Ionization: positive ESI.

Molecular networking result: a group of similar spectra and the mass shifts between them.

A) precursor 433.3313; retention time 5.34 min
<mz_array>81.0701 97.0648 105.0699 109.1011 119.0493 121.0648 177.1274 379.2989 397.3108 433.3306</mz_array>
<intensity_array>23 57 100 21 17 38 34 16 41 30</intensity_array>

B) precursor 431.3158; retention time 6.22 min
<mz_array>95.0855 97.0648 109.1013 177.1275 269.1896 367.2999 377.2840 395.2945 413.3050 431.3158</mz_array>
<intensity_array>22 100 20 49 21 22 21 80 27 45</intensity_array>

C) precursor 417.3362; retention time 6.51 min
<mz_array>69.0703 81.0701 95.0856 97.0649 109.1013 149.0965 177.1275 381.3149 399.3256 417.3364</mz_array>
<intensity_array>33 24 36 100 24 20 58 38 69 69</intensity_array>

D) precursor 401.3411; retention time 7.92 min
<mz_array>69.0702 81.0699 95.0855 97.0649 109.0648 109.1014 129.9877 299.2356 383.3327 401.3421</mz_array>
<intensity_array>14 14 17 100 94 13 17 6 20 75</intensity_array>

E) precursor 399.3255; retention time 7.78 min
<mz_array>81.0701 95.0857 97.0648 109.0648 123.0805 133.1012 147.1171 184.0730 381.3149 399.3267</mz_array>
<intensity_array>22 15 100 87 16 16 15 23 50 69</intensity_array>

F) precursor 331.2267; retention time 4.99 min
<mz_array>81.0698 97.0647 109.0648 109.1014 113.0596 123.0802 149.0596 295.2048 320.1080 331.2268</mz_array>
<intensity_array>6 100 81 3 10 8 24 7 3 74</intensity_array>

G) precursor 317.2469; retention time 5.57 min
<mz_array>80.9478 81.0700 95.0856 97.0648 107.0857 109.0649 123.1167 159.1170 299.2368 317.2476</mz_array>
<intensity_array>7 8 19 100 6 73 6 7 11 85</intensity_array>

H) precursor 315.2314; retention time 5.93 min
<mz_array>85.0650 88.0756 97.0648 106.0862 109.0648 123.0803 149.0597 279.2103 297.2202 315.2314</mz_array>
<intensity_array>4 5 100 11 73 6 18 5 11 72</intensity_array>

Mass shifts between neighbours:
F = H +O (15.9953)
F = G +O -H2 (13.9797)
D = H +C6H14 (86.1097)
E = H +C6H12 (84.0941)
C = E +H2O (18.0107)
B = C +O -H2 (13.9796)
A = C +O (15.9951)

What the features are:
F: Formula C21H30O3, ion [M+H]+. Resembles 21-hydroxyprogesterone64-85-7 (CC12CCC(=O)C=C1CCC1C2CCC2(C)C(C(=O)CO)CCC12) but not peak for peak; possibly an isomer.
H: Main product ions: 297.2202 C21H29O+, 279.2103 C21H27+, 123.0803 C8H11O+, 109.0648 C7H9O+, 97.0648 C6H9O+, 85.0650 C5H9O+. progesterone, C21H30O2, [M+H]+, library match (level 2). SMILES CC(=O)C1CCC2C3CCC4=CC(=O)CCC4(C)C3CCC12C Ambiguous: CC(=O)C1CCC2C3CC=C4CC(=O)CCC4(C)C3CCC12C fits too.
G: C21H33O2+; most likely C21H32O2 as [M+H]+. No structure assigned.
D: The ion is C27H45O2+.
E: C27H43O2+; most likely C27H42O2 as [M+H]+. No structure assigned.
C: Fragments: 399.3256 C27H43O2+, 381.3149 C27H41O+, 177.1275 C12H17O+, 97.0649 C6H9O+, 95.0856 C7H11+, 69.0703 C5H9+. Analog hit: cholestan-6-oxo-3,5-diol (LMST01010126) | CC(C)CCCC(C)C1CCC2C3CC(=O)C4(O)CC(O)CCC4(C)C3CCC12C | [M+H-H2O]+ | delta +15.9949 | +O. That gives C27H45O3+. The scaffold is a hypothesis.
B: CC(CCCC(C)C1CCC2C3C(O)CC4=CC(=O)CCC4(C)C3CCC12C)C(=O)O; C27H42O4, [M+H]+. No standard was run.
A: The ion is C27H45O4+. (p = 0.99)
